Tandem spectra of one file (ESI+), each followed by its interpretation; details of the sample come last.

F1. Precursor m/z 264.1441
abundant at m/z 246.1338 [C11H20NO5+ (loss of H2O)], 228.1235 [C11H18NO4+ (loss of 2 H2O)], 200.1284 [C10H18NO3+ (loss of CH2O2 + H2O)].
less abundant at m/z 218.1391 [C10H20NO4+ (loss of CH2O2)], 182.1178 [C10H16NO2+ (loss of CH6O4)], 131.0579, 98.0965 [C6H12N+], 87.0317, 86.0966 [C5H12N+], 84.0446 [C4H6NO+].
Interpretation: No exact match. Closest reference: a known compound, CC(C)CC(NC(C=O)C(O)C(O)C(O)CO)C(=O)O ([M+H]+ 294.1547), shifted by -30.0106 (-CH2O). (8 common, 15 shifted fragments) That gives C11H21NO6 ([M+H]+). The formula is firmer than the structure. Retention 2.3 min.

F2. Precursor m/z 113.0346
abundant at m/z 113.0347 [precursor], 70.0291 [C3H4NO+ (loss of HNCO)].
less abundant at m/z 96.0081 [C4H2NO2+ (loss of NH3)].
low abundance at m/z 95.0493, 95.0241 [C4H3N2O+ (loss of H2O)], 95.0129.
Interpretation: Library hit: Uracil; C4H4N2O2; [M+H]+; O=c1cc[nH]c(=O)[nH]1. Belongs to Organoheterocyclic compounds > Diazines. Retention 2.0 min.

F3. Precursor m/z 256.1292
abundant at m/z 155.0817 [C7H11N2O2+], 114.0551 [C5H8NO2+].
less abundant at m/z 256.1302 [precursor], 127.0503 [C5H7N2O2+], 97.0762 [C5H9N2+], 97.0286 [C5H5O2+], 83.0606 [C4H7N2+].
low abundance at m/z 182.0966, 127.0868 [C6H11N2O+], 86.0602 [C4H8NO+].
Interpretation: Composition C11H18N3O4+; not identified further. Class: Carboxylic acids and derivatives. (p = 0.96). Retention 2.1 min.

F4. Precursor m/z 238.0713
abundant at m/z 238.0714 [precursor], 221.0118, 202.0172, 192.0658 [C10H10NO3+ (loss of CH2O2)], 164.0708 [C9H10NO2+ (loss of C2H2O3)], 154.0501 [C7H8NO3+ (loss of C4H4O2)], 148.9906, 120.9956, 109.0286 [C6H5O2+], 102.9850.
Interpretation: Composition C11H12NO5+; not identified further. (p = 0.96). Retention 2.6 min.
Possible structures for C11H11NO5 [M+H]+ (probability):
- 36% O=C(CN1C(=O)CCC1C(=O)O)c1ccco1
- 4% 2-(7-hydroxy-2-methyl-3-oxo-1,4-benzoxazin-4-yl)acetic acid, CC1Oc2cc(O)ccc2N(CC(=O)O)C1=O
- 3% 2-(6-hydroxy-2-methyl-3-oxo-1,4-benzoxazin-4-yl)acetic acid, CC1Oc2ccc(O)cc2N(CC(=O)O)C1=O
- 57% none of these

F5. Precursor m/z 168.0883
abundant at m/z 151.0617 [C6H7N4O+ (loss of NH3)], 126.0663 [C5H8N3O+ (loss of CH2N2)].
less abundant at m/z 168.0882 [precursor].
low abundance at m/z 150.0916, 124.0507.
Interpretation: Likely formula C6H9N5O ([M+H]+, ion C6H10N5O+). (p = 0.99). Retention 2.0 min.

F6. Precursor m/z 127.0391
abundant at m/z 127.0392 [precursor], 109.0286 [C6H5O2+ (loss of H2O)], 99.0442 [C5H7O2+ (loss of CO)].
less abundant at m/z 81.0338 [C5H5O+ (loss of CH2O2)], 71.0495 [C4H7O+ (loss of C2O2)].
low abundance at m/z 97.0284 [C5H5O2+ (loss of CH2O)], 85.0286 [C4H5O2+ (loss of C2H2O)], 84.9924 [C3HO3+ (loss of C3H6)], 83.0131 [C4H3O2+ (loss of C2H4O)].
Interpretation: Composition C6H7O3+; not identified further. (p = 1.00). Retention 3.0 min.

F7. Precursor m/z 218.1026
abundant at m/z 218.1023 [precursor], 172.0970 [C8H14NO3+ (loss of CH2O2)], 154.0865 [C8H12NO2+ (loss of CH2O2 + H2O)], 126.0915 [C7H12NO+ (loss of C2H4O4)], 72.0811 [C4H10N+].
less abundant at m/z 200.1283, 200.0917 [C9H14NO4+ (loss of H2O)], 128.0708 [C6H10NO2+ (loss of C3H6O3)], 82.0654 [C5H8N+], 73.0844.
Interpretation: Likely formula C9H15NO5 ([M+H]+, ion C9H16NO5+). (p = 0.98). Retention 2.2 min.
Possible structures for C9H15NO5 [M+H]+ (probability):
- 12% 6-amino-3,3-dimethyl-2-oxoheptanedioic acid, CC(C)(CCC(N)C(=O)O)C(=O)C(=O)O
- 8% NC(CCCCCC(=O)C(=O)O)C(=O)O (in silico)
- 5% 2-amino-8-hydroxy-6,7-dioxononanoic acid, CC(O)C(=O)C(=O)CCCC(N)C(=O)O
- 75% none of these

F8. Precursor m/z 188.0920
abundant at m/z 188.0920 [precursor], 128.0708 [C6H10NO2+ (loss of C2H4O2)], 87.0443 [C4H7O2+].
less abundant at m/z 170.1179, 170.0816 [C8H12NO3+ (loss of H2O)], 146.0814 [C6H12NO3+ (loss of C2H2O)], 142.1229, 142.0866 [C7H12NO2+ (loss of CH2O2)], 102.0551 [C4H8NO2+ (loss of C4H6O2)], 100.0759 [C5H10NO+ (loss of C3H4O3)].
Interpretation: Composition C8H14NO4+; not identified further. (p = 0.99). Retention 2.5 min.

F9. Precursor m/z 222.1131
abundant at m/z 222.1131 [precursor], 178.1230 [C11H16NO+ (loss of CO2)], 135.0443 [C8H7O2+ (loss of C4H9NO)], 119.0494 [C8H7O+], 91.0544 [C7H7+].
less abundant at m/z 163.0393 [C9H7O3+ (loss of C3H9N)], 118.0415 [C8H6O+•].
low abundance at m/z 205.0696, 159.0641, 107.0493 [C7H7O+].
Interpretation: Composition C12H16NO3+; not identified further. (p = 1.00). Retention 2.5 min.

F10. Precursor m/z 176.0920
abundant at m/z 134.0813 [C5H12NO3+ (loss of C2H2O)], 130.0864 [C6H12NO2+ (loss of CH2O2)], 88.0759 [C4H10NO+ (loss of C3H4O3)], 71.0495 [C4H7O+], 70.0655 [C4H8N+].
less abundant at m/z 130.0323, 117.0547 [C5H9O3+ (loss of C2H5NO)], 112.0216, 86.0061, 84.0446 [C4H6NO+ (loss of C3H8O3)].
Interpretation: Likely formula C7H13NO4 ([M+H]+, ion C7H14NO4+). (p = 0.96). Retention 3.0 min.
Possible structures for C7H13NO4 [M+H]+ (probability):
- 11% 5-acetamido-2-hydroxypentanoic acid, CC(=O)NCCCC(O)C(=O)O
- 7% 2-acetamido-5-hydroxypentanoic acid, CC(=O)NC(CCCO)C(=O)O (in silico)
- 82% none of these

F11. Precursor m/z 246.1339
abundant at m/z 246.1339 [precursor], 228.1234 [C11H18NO4+ (loss of H2O)], 200.1284 [C10H18NO3+ (loss of CH2O2)].
less abundant at m/z 182.1178 [C10H16NO2+ (loss of CH2O2 + H2O)], 131.0579, 114.0552 [C5H8NO2+], 98.0966 [C6H12N+], 87.0317, 86.0966 [C5H12N+], 84.0810 [C5H10N+].
Interpretation: Composition C11H20NO5+; not identified further. (p = 1.00). Retention 2.2 min.

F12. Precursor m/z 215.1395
abundant at m/z 116.0708 [C5H10NO2+ (loss of C5H9NO)], 72.0812 [C4H10N+ valine immonium].
less abundant at m/z 215.1389 [precursor], 70.0655 [C4H8N+ pyrrolinium (proline/pyrrolidine immonium)].
Interpretation: Putatively Valylproline (C10H18N2O3, [M+H]+): CC(C)C(N)C(=O)N1CCCC1C(=O)O. Retention 2.7 min.

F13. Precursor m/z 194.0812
abundant at m/z 194.0820 [precursor], 166.0865 [C9H12NO2+ (loss of CO)], 148.0759 [C9H10NO+ (loss of CH2O2)], 135.0442 [C8H7O2+ (loss of C2H5NO)], 104.0530.
less abundant at m/z 136.0759 [C8H10NO+ (loss of C2H2O2)], 108.0445 [C6H6NO+ (loss of C4H6O2)], 106.0652 [C7H8N+ (loss of C3H4O3)], 98.0602 [C5H8NO+ (loss of C5H4O2)], 87.0442 [C4H7O2+].
Interpretation: Composition C10H12NO3+; not identified further. (p = 0.99). Retention 2.1 min.

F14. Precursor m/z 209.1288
abundant at m/z 192.1021 [C11H14NO2+ (loss of NH3)], 121.0286 [C7H5O2+ (loss of C4H12N2)].
less abundant at m/z 209.1288 [precursor], 72.0811 [C4H10N+].
low abundance at m/z 89.1075 [C4H13N2+].
Interpretation: Composition C11H17N2O2+; not identified further. Class: Benzene and substituted derivatives. (p = 1.00). Retention 2.9 min.

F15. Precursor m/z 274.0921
abundant at m/z 238.0712 [C11H12NO5+ (loss of 2 H2O)], 130.0500 [C5H8NO3+], 97.0285 [C5H5O2+], 84.0446 [C4H6NO+].
less abundant at m/z 256.0816 [C11H14NO6+ (loss of H2O)], 226.0714 [C10H12NO5+ (loss of CH4O2)], 192.0657 [C10H10NO3+ (loss of CH6O4)], 142.0501 [C6H8NO3+], 114.0551 [C5H8NO2+], 109.0285 [C6H5O2+].
Interpretation: Composition C11H16NO7+; not identified further. Class: Carboxylic acids and derivatives. (p = 0.99). Retention 2.8 min.
Possible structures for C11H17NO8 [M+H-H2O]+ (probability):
- 12% N-Fructosyl pyroglutamate, O=C(O)C1CCC(=O)N1CC1(O)OC(CO)C(O)C1O
- 7% O=C(O)C1CCC(=O)N1CC1(O)OCC(O)C(O)C1O
- 4% O=C(CN1C(=O)CCC1C(=O)O)C(O)C(O)C(O)CO
- 77% none of these

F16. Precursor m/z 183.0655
abundant at m/z 183.0653 [precursor], 165.0548 [C9H9O3+ (loss of H2O)], 141.0548 [C7H9O3+ (loss of C2H2O)], 137.0599 [C8H9O2+ (loss of CH2O2)], 123.0442 [C7H7O2+ (loss of C2H4O2)], 111.0442 [C6H7O2+ (loss of C3H4O2)], 109.0649 [C7H9O+ (loss of C2H2O3)], 101.0234 [C4H5O3+ (loss of C5H6O)], 95.0493 [C6H7O+ (loss of C3H4O3)].
less abundant at m/z 81.0702 [C6H9+].
Interpretation: Composition C9H11O4+; not identified further. (p = 0.99). Retention 2.6 min.

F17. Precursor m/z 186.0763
abundant at m/z 186.0764 [precursor], 114.0551 [C5H8NO2+ (loss of C3H4O2)], 85.0286 [C4H5O2+].
less abundant at m/z 140.0707 [C7H10NO2+ (loss of CH2O2)], 126.0551 [C6H8NO2+ (loss of C2H4O2)], 84.0446 [C4H6NO+].
low abundance at m/z 144.0656 [C6H10NO3+ (loss of C2H2O)], 127.0391 [C6H7O3+ (loss of C2H5NO)], 113.0474, 112.0759 [C6H10NO+ (loss of C2H2O3)].
Interpretation: Composition C8H12NO4+; not identified further. (p = 1.00). Retention 2.0 min.

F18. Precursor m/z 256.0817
abundant at m/z 97.0286 [C5H5O2+].
less abundant at m/z 238.0714 [C11H12NO5+ (loss of H2O)], 142.0501 [C6H8NO3+], 130.0500 [C5H8NO3+], 114.0551 [C5H8NO2+], 84.0446 [C4H6NO+].
low abundance at m/z 256.0819 [precursor], 226.0714 [C10H12NO5+ (loss of CH2O)], 192.0659 [C10H10NO3+ (loss of CH2O2 + H2O)], 127.0392 [C6H7O3+].
Interpretation: Composition C11H14NO6+; not identified further. Class: Carboxylic acids and derivatives. (p = 0.99). Retention 3.0 min.

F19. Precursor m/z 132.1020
abundant at m/z 86.0966 [C5H12N+ (loss of CH2O2)], 84.0446 [C4H6NO+ (loss of C2H8O)].
less abundant at m/z 86.0485, 85.0479.
low abundance at m/z 132.1020 [precursor], 114.0915, 87.0442 [C4H7O2+ (loss of C2H7N)].
Interpretation: Composition C6H14NO2+; not identified further. Class: Carboxylic acids and derivatives. May be an in-source fragment. (p = 1.00). Retention 2.7 min.

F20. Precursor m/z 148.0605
abundant at m/z 84.0446 [C4H6NO+ (loss of CH2O2 + H2O)].
less abundant at m/z 130.0501 [C5H8NO3+ (loss of H2O)], 120.0527, 102.0551 [C4H8NO2+ (loss of CH2O2)].
low abundance at m/z 148.0608 [precursor], 119.0494, 106.0500 [C3H8NO3+ (loss of C2H2O)], 92.0577.
Interpretation: Best structure, with high confidence: glutamic acid, NC(CCC(=O)O)C(=O)O (C5H9NO4, [M+H]+). (p = 0.90). Retention 2.1 min.
Possible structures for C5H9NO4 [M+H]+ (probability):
- 90% glutamic acid, NC(CCC(=O)O)C(=O)O
- 10% none of these

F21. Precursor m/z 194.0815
abundant at m/z 194.0815 [precursor], 166.0865 [C9H12NO2+ (loss of CO)], 148.0759 [C9H10NO+ (loss of CH2O2)], 135.0442 [C8H7O2+ (loss of C2H5NO)], 108.0445 [C6H6NO+ (loss of C4H6O2)], 87.0442 [C4H7O2+].
less abundant at m/z 152.0708 [C8H10NO2+ (loss of C2H2O)], 136.0759 [C8H10NO+ (loss of C2H2O2)], 106.0653 [C7H8N+ (loss of C3H4O3)], 98.0602 [C5H8NO+ (loss of C5H4O2)].
Interpretation: Composition C10H12NO3+; not identified further. (p = 0.99). Retention 2.6 min.

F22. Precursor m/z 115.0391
abundant at m/z 115.0392 [precursor], 87.0443 [C4H7O2+ (loss of CO)].
less abundant at m/z 87.0079 [C3H3O3+ (loss of C2H4)].
low abundance at m/z 97.0286 [C5H5O2+ (loss of H2O)].
Interpretation: Composition C5H7O3+; not identified further. (p = 1.00). Retention 2.1 min.

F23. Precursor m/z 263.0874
abundant at m/z 182.0451 [C8H8NO4+ (loss of CH7NO3)], 136.0395 [C7H6NO2+], 134.0450 [C4H8NO4+], 130.0501 [C5H8NO3+], 84.0446 [C4H6NO+].
less abundant at m/z 228.0508 [C9H10NO6+ (loss of H2O + NH3)], 210.0401 [C9H8NO5+ (loss of 2 H2O + NH3)], 164.0344 [C8H6NO3+ (loss of CH9NO4)], 154.0501 [C7H8NO3+], 116.0344 [C4H6NO3+].
Interpretation: Likely formula C9H14N2O7 ([M+H]+, ion C9H15N2O7+). (p = 0.99). Retention 3.0 min.
Possible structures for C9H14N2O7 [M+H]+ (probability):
- 16% NC(=O)CCC(NC(=O)C(O)CC(=O)O)C(=O)O (in silico)
- 7% NC(CCC(=O)O)C(=O)NC(CC(=O)O)C(=O)O
- 77% none of these

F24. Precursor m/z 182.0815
abundant at m/z 182.0813 [precursor], 136.0759 [C8H10NO+ (loss of CH2O2)], 123.0441 [C7H7O2+ (loss of C2H5NO)].
less abundant at m/z 165.0549 [C9H9O3+ (loss of NH3)], 164.0707 [C9H10NO2+ (loss of H2O)], 154.0865 [C8H12NO2+ (loss of CO)], 147.0442 [C9H7O2+ (loss of H2O + NH3)], 119.0493 [C8H7O+ (loss of CH5NO2)], 91.0544 [C7H7+ (loss of C2H5NO3)].
low abundance at m/z 95.0493 [C6H7O+ (loss of C3H5NO2)].
Interpretation: Composition C9H12NO3+; not identified further. Class: Carboxylic acids and derivatives. (p = 1.00). Retention 2.3 min.

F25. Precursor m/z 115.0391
abundant at m/z 115.0392 [precursor], 87.0443 [C4H7O2+ (loss of CO)].
less abundant at m/z 97.0286 [C5H5O2+ (loss of H2O)], 87.0079 [C3H3O3+ (loss of C2H4)].
low abundance at m/z 85.0286.
Interpretation: Composition C5H7O3+; not identified further. (p = 1.00). Retention 2.6 min.

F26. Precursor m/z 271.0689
abundant at m/z 173.0924 [C7H13N2O3+ (loss of H3PO4)], 142.0267, 127.0868 [C6H11N2O+].
less abundant at m/z 271.0697 [precursor], 208.0374, 156.0658, 110.0602 [C6H8NO+], 84.0446 [C4H6NO+].
low abundance at m/z 254.0441, 128.0707 [C6H10NO2+].
Interpretation: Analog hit: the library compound | O=C(O)CCC(NCCOP(=O)(O)O)C(=O)O | [M+H]+ | delta -0.9840 | +HN -O. (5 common, 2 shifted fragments) That gives C7H15N2O7P ([M+H]+). The link is tentative. Retention 2.7 min.

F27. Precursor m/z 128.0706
abundant at m/z 128.0707 [precursor], 82.0654 [C5H8N+ (loss of CH2O2)].
less abundant at m/z 110.0602 [C6H8NO+ (loss of H2O)], 100.0758 [C5H10NO+ (loss of CO)].
low abundance at m/z 111.0442 [C6H7O2+ (loss of NH3)], 110.0318, 100.0474, 83.0494 [C5H7O+ (loss of CH3NO)], 82.0370, 80.0497 [C5H6N+ (loss of CH4O2)].
Interpretation: Composition C6H10NO2+; not identified further. (p = 1.00). Retention 2.3 min.

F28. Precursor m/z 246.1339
abundant at m/z 246.1338 [precursor], 228.1233 [C11H18NO4+ (loss of H2O)], 200.1283 [C10H18NO3+ (loss of CH2O2)], 86.0966 [C5H12N+].
less abundant at m/z 218.1390 [C10H20NO4+ (loss of CO)], 182.1177 [C10H16NO2+ (loss of CH2O2 + H2O)], 131.0580, 87.0317, 84.0810 [C5H10N+], 84.0447 [C4H6NO+].
Interpretation: Composition C11H20NO5+; not identified further. Class: Carboxylic acids and derivatives. (p = 0.99). Retention 2.7 min.

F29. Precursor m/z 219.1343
abundant at m/z 173.1288 [C8H17N2O2+ (loss of CH2O2)], 156.0658 [C7H10NO3+ (loss of C2H9NO)], 132.1021 [C6H14NO2+ (loss of C3H5NO2)], 86.0966 [C5H12N+].
less abundant at m/z 219.1336 [precursor], 130.0501 [C5H8NO3+ (loss of C4H11NO)], 84.0446 [C4H6NO+].
low abundance at m/z 201.1227 [C9H17N2O3+ (loss of H2O)], 128.0708 [C6H10NO2+ (loss of C3H9NO2)], 87.0555 [C3H7N2O+].
Interpretation: Likely formula C9H18N2O4 ([M+H]+, ion C9H19N2O4+). (p = 0.99). Retention 2.9 min.

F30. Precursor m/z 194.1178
abundant at m/z 194.1177 [precursor], 166.0865 [C9H12NO2+ (loss of C2H4)], 148.0758 [C9H10NO+ (loss of C2H6O)], 135.0442 [C8H7O2+ (loss of C3H9N)], 87.0442 [C4H7O2+].
less abundant at m/z 136.0758 [C8H10NO+ (loss of C3H6O)], 108.0809 [C7H10N+ (loss of C4H6O2)], 108.0445 [C6H6NO+ (loss of C5H10O)], 106.0653 [C7H8N+ (loss of C4H8O2)], 98.0602 [C5H8NO+ (loss of C6H8O)].
Interpretation: Likely formula C11H15NO2 ([M+H]+, ion C11H16NO2+). (p = 0.84). Retention 2.3 min.
Possible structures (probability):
- 5% isoproterenol, CC(C)NCC(O)c1ccc(O)c(O)c1 as [M+H-H2O]+
- 5% 2-phenyl-2-(propylamino)acetic acid, CCCNC(C(=O)O)c1ccccc1 as [M+H]+
- 3% 2-phenyl-2-(propan-2-ylamino)acetic acid, CC(C)NC(C(=O)O)c1ccccc1 as [M+H]+
- 87% none of these

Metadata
Organism or sample type: Solanum lycopersicum
Mass spectrometer: Q Exactive
Extract: methanol-water (1:1)
Method: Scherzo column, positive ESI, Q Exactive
Material: Seed
Study: Tomato Endophyte Positive Mode
Accession: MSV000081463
